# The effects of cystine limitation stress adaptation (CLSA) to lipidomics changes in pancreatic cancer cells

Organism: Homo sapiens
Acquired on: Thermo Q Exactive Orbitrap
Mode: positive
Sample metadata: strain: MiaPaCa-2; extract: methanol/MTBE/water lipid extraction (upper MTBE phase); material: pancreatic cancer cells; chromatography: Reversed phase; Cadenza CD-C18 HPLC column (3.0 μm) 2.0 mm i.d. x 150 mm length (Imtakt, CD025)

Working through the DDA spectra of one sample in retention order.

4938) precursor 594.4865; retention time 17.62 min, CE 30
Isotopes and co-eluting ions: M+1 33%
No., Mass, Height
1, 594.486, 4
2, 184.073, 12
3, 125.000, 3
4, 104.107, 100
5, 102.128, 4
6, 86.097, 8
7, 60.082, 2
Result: Ion formula C32H69NO6P+; adduct and structure open. Confidence 1.00.
Fragment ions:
m/z 594.486 C32H69NO6P+ precursor
m/z 184.073 C5H15NO4P+
m/z 104.107 C5H14NO+
m/z 102.128 C6H16N+
m/z 86.097 C5H12N+

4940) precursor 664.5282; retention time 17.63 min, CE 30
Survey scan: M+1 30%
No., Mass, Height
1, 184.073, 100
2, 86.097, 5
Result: Level 3: PC O-28:0 | C36H74NO7P | [M+H]+. Only the total of carbons and double bonds is known.
Fragment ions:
m/z 184.073 C5H15NO4P+
m/z 86.097 C5H12N+

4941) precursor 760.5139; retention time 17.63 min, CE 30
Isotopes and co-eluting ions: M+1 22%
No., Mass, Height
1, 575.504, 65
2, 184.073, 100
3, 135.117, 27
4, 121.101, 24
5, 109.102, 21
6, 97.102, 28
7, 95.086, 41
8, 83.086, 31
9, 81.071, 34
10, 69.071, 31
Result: Ion C40H75NO10P+, likely [M+H]+ of C40H74NO10P; structure open. Confidence 0.97.
Fragment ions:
m/z 575.504 C37H67O4+
m/z 184.073 C5H15NO4P+
m/z 135.117 C10H15+
m/z 121.101 C9H13+
m/z 109.102 C8H13+
m/z 97.102 C7H13+
m/z 95.086 C7H11+
m/z 83.086 C6H11+
m/z 81.071 C6H9+
m/z 69.071 C5H9+

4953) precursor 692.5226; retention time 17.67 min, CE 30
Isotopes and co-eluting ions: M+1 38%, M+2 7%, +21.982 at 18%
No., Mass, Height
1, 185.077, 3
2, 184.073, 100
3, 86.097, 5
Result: Level 3: PC 29:0 | C37H74NO8P | [M+H]+. Sum composition; the individual chains are not resolved.
Fragment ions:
m/z 184.073 C5H15NO4P+
m/z 86.097 C5H12N+

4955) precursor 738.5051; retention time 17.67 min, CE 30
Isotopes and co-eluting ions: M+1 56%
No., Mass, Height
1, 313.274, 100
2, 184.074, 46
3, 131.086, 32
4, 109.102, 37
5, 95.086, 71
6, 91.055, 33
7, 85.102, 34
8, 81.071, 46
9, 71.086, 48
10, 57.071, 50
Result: Ion formula C41H73NO8P+; adduct and structure open. Confidence 1.00.
Fragment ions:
m/z 313.274 C19H37O3+
m/z 184.074 C5H15NO4P+
m/z 131.086 C10H11+
m/z 109.102 C8H13+
m/z 95.086 C7H11+
m/z 91.055 C7H7+
m/z 85.102 C6H13+
m/z 81.071 C6H9+
m/z 71.086 C5H11+
m/z 57.071 C4H9+

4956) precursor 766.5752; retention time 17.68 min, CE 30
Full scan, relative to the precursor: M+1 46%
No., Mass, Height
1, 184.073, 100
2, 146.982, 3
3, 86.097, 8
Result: Ion formula C44H81NO7P+; adduct and structure open. Class: Glycerophospholipids. Confidence 0.99.
Fragment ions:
m/z 184.073 C5H15NO4P+
m/z 86.097 C5H12N+

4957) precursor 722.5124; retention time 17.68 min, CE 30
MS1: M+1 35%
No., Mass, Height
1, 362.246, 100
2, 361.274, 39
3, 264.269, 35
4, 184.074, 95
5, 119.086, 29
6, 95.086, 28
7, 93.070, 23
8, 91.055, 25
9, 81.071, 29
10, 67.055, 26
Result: Ion formula C41H73NO7P+; adduct and structure open. Confidence 0.99.
Fragment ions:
m/z 362.246 C18H37NO4P+
m/z 361.274 C23H37O3+
m/z 264.269 C18H34N+
m/z 184.074 C5H15NO4P+
m/z 119.086 C9H11+
m/z 95.086 C7H11+
m/z 93.070 C7H9+
m/z 91.055 C7H7+
m/z 81.071 C6H9+
m/z 67.055 C5H7+

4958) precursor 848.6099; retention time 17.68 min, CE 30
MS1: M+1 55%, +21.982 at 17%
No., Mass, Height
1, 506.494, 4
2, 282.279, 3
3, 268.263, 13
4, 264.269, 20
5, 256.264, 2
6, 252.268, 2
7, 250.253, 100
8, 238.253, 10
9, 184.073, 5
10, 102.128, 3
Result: Ion C45H86NO13+, likely [M+H]+ of C45H85NO13; structure open. Confidence 0.99.
Fragment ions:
m/z 268.263 C17H34NO+
m/z 264.269 C18H34N+
m/z 250.253 C17H32N+
m/z 238.253 C16H32N+

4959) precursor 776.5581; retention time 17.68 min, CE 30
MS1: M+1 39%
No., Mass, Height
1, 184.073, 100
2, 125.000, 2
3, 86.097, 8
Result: Ion C45H79NO7P+, likely [M+H]+ of C45H78NO7P; structure open. Confidence 0.95.
Fragment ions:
m/z 184.073 C5H15NO4P+
m/z 86.097 C5H12N+

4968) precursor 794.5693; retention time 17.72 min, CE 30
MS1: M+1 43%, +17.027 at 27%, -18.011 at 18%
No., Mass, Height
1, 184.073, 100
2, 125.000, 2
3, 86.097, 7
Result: Ion C45H81NO8P+, likely [M+H]+ of C45H80NO8P; structure open. Confidence 1.00.
Fragment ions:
m/z 184.073 C5H15NO4P+
m/z 86.097 C5H12N+

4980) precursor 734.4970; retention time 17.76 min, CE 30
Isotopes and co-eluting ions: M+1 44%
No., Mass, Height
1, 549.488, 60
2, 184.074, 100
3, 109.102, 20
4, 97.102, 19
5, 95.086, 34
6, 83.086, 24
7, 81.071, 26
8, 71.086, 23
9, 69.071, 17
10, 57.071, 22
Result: Lipid: PS 32:1 (C38H72NO10P, [M+H]+).
Fragment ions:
m/z 549.488 C35H65O4+
m/z 109.102 C8H13+
m/z 97.102 C7H13+
m/z 95.086 C7H11+
m/z 83.086 C6H11+
m/z 81.071 C6H9+
m/z 71.086 C5H11+
m/z 69.071 C5H9+
m/z 57.071 C4H9+

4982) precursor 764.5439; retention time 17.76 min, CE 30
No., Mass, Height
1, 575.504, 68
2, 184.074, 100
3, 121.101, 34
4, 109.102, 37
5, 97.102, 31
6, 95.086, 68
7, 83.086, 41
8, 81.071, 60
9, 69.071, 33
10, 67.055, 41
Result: Best ion formula, uncertain: C40H79NO10P+. Confidence 0.80.
Fragment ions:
m/z 575.504 C37H67O4+
m/z 184.074 C5H15NO4P+
m/z 121.101 C9H13+
m/z 109.102 C8H13+
m/z 97.102 C7H13+
m/z 95.086 C7H11+
m/z 83.086 C6H11+
m/z 81.071 C6H9+
m/z 69.071 C5H9+
m/z 67.055 C5H7+

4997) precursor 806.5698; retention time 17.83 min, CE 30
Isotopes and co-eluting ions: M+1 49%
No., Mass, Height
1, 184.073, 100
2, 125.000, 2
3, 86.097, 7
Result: Lipid PC 38:6 (C46H80NO8P, [M+H]+); chains and positions are not fixed. Confidence 0.98.
Fragment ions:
m/z 184.073 C5H15NO4P+
m/z 86.097 C5H12N+

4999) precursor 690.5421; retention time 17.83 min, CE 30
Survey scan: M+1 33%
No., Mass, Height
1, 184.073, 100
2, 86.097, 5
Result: [M+H]+ of PC O-30:1, C38H76NO7P (rule-based lipid annotation).
Fragment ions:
m/z 184.073 C5H15NO4P+
m/z 86.097 C5H12N+

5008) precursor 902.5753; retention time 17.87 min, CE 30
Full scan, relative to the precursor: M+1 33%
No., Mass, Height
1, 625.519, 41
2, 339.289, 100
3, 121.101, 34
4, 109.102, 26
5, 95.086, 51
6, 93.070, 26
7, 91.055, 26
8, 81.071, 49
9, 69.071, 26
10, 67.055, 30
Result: Ion C47H85NO13P+, likely [M+NH4]+ of C47H81O13P; structure open. Confidence 0.94.
Fragment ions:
m/z 339.289 C21H39O3+
m/z 121.101 C9H13+
m/z 109.102 C8H13+
m/z 95.086 C7H11+
m/z 93.070 C7H9+
m/z 91.055 C7H7+
m/z 81.071 C6H9+
m/z 69.071 C5H9+
m/z 67.055 C5H7+

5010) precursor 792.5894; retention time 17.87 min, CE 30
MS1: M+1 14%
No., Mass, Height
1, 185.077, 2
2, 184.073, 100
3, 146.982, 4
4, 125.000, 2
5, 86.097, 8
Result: Lipid PC O-38:6 (C46H82NO7P, [M+H]+); chains and positions are not fixed. Confidence 0.94.
Fragment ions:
m/z 184.073 C5H15NO4P+
m/z 86.097 C5H12N+

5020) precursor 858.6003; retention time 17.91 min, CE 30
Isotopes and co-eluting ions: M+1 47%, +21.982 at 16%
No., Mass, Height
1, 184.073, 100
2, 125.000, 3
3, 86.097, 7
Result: Level 3: PC 42:8 | C50H84NO8P | [M+H]+.
Fragment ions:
m/z 184.073 C5H15NO4P+
m/z 86.097 C5H12N+

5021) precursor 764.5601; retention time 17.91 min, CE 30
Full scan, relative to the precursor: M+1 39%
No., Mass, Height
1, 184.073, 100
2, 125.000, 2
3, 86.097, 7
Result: Lipid: PC O-36:6 (C44H78NO7P, [M+H]+).
Fragment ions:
m/z 184.073 C5H15NO4P+
m/z 86.097 C5H12N+

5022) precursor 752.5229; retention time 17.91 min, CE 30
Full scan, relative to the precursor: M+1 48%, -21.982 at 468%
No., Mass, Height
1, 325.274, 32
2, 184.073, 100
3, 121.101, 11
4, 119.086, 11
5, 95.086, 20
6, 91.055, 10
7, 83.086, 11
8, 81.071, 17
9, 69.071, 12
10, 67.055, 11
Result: Ion formula C42H75NO8P+; adduct and structure open. Confidence 0.98.
Fragment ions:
m/z 325.274 C20H37O3+
m/z 184.073 C5H15NO4P+
m/z 121.101 C9H13+
m/z 119.086 C9H11+
m/z 95.086 C7H11+
m/z 91.055 C7H7+
m/z 83.086 C6H11+
m/z 81.071 C6H9+
m/z 69.071 C5H9+
m/z 67.055 C5H7+

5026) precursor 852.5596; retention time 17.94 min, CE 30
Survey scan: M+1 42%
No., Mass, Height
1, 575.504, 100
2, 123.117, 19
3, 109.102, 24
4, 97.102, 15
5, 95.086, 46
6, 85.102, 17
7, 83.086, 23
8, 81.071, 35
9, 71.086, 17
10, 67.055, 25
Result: phosphatidylinositol; PI 34:2; C43H79O13P; [M+NH4]+.
Fragment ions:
m/z 575.504 C37H67O4+
m/z 123.117 C9H15+
m/z 109.102 C8H13+
m/z 97.102 C7H13+
m/z 95.086 C7H11+
m/z 85.102 C6H13+
m/z 83.086 C6H11+
m/z 81.071 C6H9+
m/z 71.086 C5H11+
m/z 67.055 C5H7+

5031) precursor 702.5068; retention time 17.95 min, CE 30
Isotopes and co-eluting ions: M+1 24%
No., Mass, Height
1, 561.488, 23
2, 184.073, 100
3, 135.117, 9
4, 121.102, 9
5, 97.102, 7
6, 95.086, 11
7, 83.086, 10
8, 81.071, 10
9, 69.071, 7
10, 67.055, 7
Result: Ion formula C38H73NO8P+; adduct and structure open. Confidence 1.00.
Fragment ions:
m/z 561.488 C36H65O4+
m/z 184.073 C5H15NO4P+
m/z 135.117 C10H15+
m/z 121.102 C9H13+
m/z 97.102 C7H13+
m/z 95.086 C7H11+
m/z 83.086 C6H11+
m/z 81.071 C6H9+
m/z 69.071 C5H9+
m/z 67.055 C5H7+

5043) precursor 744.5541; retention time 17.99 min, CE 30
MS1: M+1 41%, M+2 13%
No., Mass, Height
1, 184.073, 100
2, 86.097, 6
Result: Ion C41H79NO8P+, likely [M+H]+ of C41H78NO8P; structure open. Confidence 1.00.
Fragment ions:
m/z 184.073 C5H15NO4P+
m/z 86.097 C5H12N+

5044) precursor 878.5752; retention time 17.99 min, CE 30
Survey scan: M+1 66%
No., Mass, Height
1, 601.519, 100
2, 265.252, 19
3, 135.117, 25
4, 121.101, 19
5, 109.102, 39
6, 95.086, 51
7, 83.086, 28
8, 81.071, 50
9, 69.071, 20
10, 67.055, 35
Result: PI 36:3, C45H81O13P, [M+NH4]+; phosphatidylinositol by its class-specific fragments.
Fragment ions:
m/z 601.519 C39H69O4+
m/z 265.252 C18H33O+
m/z 135.117 C10H15+
m/z 121.101 C9H13+
m/z 109.102 C8H13+
m/z 95.086 C7H11+
m/z 83.086 C6H11+
m/z 81.071 C6H9+
m/z 69.071 C5H9+
m/z 67.055 C5H7+

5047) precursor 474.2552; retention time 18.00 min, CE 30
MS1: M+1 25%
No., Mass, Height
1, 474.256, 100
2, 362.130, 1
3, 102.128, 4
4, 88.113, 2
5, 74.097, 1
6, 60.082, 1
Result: Level 4: C19H40NO12+.
Fragment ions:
m/z 474.256 C19H40NO12+ precursor
m/z 362.130 C11H24NO12+

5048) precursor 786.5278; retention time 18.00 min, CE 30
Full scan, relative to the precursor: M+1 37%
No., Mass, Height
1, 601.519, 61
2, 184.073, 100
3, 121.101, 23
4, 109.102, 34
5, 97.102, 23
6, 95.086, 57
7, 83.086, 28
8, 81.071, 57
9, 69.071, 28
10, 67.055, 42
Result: Ion C42H77NO10P+, likely [M+H]+ of C42H76NO10P; structure open. Confidence 0.95.
Fragment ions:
m/z 601.519 C39H69O4+
m/z 184.073 C5H15NO4P+
m/z 121.101 C9H13+
m/z 109.102 C8H13+
m/z 97.102 C7H13+
m/z 95.086 C7H11+
m/z 83.086 C6H11+
m/z 81.071 C6H9+
m/z 69.071 C5H9+
m/z 67.055 C5H7+

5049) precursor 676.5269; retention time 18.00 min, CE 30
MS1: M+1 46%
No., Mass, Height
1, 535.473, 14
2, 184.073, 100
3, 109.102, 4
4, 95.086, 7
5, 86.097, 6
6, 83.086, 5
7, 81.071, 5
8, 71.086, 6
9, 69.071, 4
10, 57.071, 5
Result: Lipid: PC O-29:1 (C37H74NO7P, [M+H]+).
Fragment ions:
m/z 535.473 C34H63O4+
m/z 184.073 C5H15NO4P+
m/z 109.102 C8H13+
m/z 95.086 C7H11+
m/z 86.097 C5H12N+
m/z 83.086 C6H11+
m/z 81.071 C6H9+
m/z 71.086 C5H11+
m/z 57.071 C4H9+

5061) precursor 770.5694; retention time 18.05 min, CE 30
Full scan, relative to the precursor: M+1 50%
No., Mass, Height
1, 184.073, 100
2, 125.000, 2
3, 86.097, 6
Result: Ion C43H81NO8P+, likely [M+H]+ of C43H80NO8P; structure open. Confidence 0.98.
Fragment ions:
m/z 184.073 C5H15NO4P+
m/z 86.097 C5H12N+

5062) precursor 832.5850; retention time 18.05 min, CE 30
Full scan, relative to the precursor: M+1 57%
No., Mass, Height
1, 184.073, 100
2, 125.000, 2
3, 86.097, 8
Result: PC 40:7, C48H82NO8P, [M+H]+; phosphatidylcholine by its class-specific fragments.
Fragment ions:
m/z 184.073 C5H15NO4P+
m/z 86.097 C5H12N+

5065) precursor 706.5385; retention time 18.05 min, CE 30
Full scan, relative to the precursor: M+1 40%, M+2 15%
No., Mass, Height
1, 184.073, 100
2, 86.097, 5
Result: Lipid PC 30:0 (C38H76NO8P, [M+H]+); chains and positions are not fixed. Confidence 0.93.
Fragment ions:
m/z 184.073 C5H15NO4P+
m/z 86.097 C5H12N+

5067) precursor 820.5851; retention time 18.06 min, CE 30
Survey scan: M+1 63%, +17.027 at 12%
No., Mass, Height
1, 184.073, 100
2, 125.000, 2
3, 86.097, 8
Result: Ion formula C47H83NO8P+; adduct and structure open. Confidence 0.99.
Fragment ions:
m/z 184.073 C5H15NO4P+
m/z 86.097 C5H12N+
